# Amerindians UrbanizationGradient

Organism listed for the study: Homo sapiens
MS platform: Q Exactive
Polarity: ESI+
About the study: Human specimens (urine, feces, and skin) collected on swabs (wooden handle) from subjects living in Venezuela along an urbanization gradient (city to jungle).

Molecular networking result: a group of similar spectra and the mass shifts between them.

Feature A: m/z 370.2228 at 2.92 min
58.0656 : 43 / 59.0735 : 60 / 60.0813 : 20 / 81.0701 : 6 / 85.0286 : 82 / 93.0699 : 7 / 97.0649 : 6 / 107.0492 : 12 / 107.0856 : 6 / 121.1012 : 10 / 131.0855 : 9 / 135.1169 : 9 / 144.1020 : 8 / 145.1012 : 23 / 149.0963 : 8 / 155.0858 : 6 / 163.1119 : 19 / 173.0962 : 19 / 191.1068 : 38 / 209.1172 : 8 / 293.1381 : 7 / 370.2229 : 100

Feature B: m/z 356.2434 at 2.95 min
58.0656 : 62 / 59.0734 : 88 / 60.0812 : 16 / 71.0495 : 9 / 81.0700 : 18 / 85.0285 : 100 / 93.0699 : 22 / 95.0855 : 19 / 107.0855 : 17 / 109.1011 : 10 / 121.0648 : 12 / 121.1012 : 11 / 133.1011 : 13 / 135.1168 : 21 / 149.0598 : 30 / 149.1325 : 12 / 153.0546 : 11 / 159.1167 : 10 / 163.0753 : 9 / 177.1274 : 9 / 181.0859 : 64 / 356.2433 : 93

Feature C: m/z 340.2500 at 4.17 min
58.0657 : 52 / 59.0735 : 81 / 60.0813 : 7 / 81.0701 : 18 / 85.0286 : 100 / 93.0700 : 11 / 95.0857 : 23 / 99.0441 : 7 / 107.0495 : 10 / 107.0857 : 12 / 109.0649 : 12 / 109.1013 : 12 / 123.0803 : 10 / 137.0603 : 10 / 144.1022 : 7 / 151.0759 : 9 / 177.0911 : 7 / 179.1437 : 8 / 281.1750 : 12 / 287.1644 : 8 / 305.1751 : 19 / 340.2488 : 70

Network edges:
A - B: 13.9794 (+O -H2)
B - C: 15.9934 (+O)

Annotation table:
B: Fragments are those of a acylcarnitine. Mass fits CAR 12:2;O, C19H33NO5, as [M+H]+.
A: [M+H]+ of CAR 12:3;O2, C19H31NO6 (rule-based lipid annotation).
C: CAR 12:2, C19H33NO4, [M+H]+; acylcarnitine by its class-specific fragments.
